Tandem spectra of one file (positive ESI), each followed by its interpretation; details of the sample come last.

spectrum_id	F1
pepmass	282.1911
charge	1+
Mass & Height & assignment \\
87.081 & 3 &  \\
117.055 & 100 & C5H9O3+ \\
131.107 & 7 & C7H15O2+ \\
161.081 & 13 &  \\
179.092 & 2 &  \\
247.133 & 3 &  \\
250.136 & 3 &  \\
264.085 & 33 &  \\
265.143 & 2 &  \\
265.165 & 2 &  \\
//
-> C12H28NO6+; most likely C12H24O6 as [M+NH4]+. No structure assigned. (p = 0.99). Retention 325 s.
Ranked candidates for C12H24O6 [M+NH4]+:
  methyl 2-[2-[2-(2-propoxyethoxy)ethoxy]ethoxy]acetate, CCCOCCOCCOCCOCC(=O)OC, p=10%
  other, p=90%

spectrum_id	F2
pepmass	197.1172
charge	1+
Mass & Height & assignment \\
107.086 & 36 & C8H11+ (C3H6O3 lost) \\
109.102 & 46 & C8H13+ (C3H4O3 lost) \\
119.086 & 25 & C9H11+ (C2H6O3 lost) \\
133.101 & 54 &  \\
137.060 & 28 & C8H9O2+ (C3H8O lost) \\
137.096 & 74 & C9H13O+ (C2H4O2 lost) \\
151.112 & 48 & C10H15O+ (CH2O2 lost) \\
161.096 & 31 & C11H13O+ (2 H2O lost) \\
179.107 & 100 & C11H15O2+ (H2O lost) \\
197.117 & 85 & C11H17O3+ precursor \\
//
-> Composition C11H17O3+; not identified further. (p = 1.00). Retention 326 s.

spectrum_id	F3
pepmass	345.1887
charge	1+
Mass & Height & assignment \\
105.070 & 1 &  \\
123.081 & 1 &  \\
273.132 & 11 &  \\
273.167 & 57 & C12H26NaO5+ (C3H4O2 lost) \\
287.147 & 2 & C12H24NaO6+ (C3H6O lost) \\
313.117 & 1 &  \\
327.128 & 1 &  \\
327.161 & 1 &  \\
345.188 & 100 & C15H30NaO7+ precursor \\
//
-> C15H30NaO7+; most likely C15H30O7 as [M+Na]+. No structure assigned. (p = 0.91). Retention 327 s.
Ranked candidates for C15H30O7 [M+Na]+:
  CCCCOCCOCCOCCOCCOCCC(=O)O, p=10%
  CC(O)COC(C)COC(C)COC(C)COCCC(=O)O, p=10%
  CC(O)COC(C)COC(C)COC(C)COC(C)C(=O)O (in silico), p=7%
  other, p=73%

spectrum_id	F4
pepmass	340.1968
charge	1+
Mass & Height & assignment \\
101.060 & 3 &  \\
103.076 & 13 & C5H11O2+ \\
117.055 & 18 & C5H9O3+ \\
117.091 & 6 & C6H13O2+ \\
131.070 & 100 & C6H11O3+ \\
145.086 & 7 & C7H13O3+ \\
189.112 & 3 &  \\
305.138 & 4 &  \\
323.149 & 3 &  \\
323.206 & 6 &  \\
//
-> C14H30NO8+; most likely C14H26O8 as [M+NH4]+. No structure assigned. (p = 0.93). Retention 329 s.

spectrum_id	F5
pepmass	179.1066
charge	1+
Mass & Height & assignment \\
91.055 & 24 & C7H7+ (C4H8O2 lost) \\
105.070 & 15 & C8H9+ (C3H6O2 lost) \\
119.086 & 87 & C9H11+ (C2H4O2 lost) \\
121.065 & 23 & C8H9O+ (C3H6O lost) \\
133.101 & 26 &  \\
137.096 & 13 & C9H13O+ (C2H2O lost) \\
151.112 & 26 & C10H15O+ (CO lost) \\
161.060 & 20 &  \\
161.096 & 34 & C11H13O+ (H2O lost) \\
179.106 & 100 & C11H15O2+ precursor \\
//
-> Composition C11H15O2+; not identified further. (p = 1.00). Retention 330 s.

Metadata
Source given for the study: environmental samples
Instrument: Q Exactive
Preparation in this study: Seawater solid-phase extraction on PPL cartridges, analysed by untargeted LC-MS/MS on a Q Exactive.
Extract: PPL solid-phase extraction
Material: coastal sea water DOM
Study: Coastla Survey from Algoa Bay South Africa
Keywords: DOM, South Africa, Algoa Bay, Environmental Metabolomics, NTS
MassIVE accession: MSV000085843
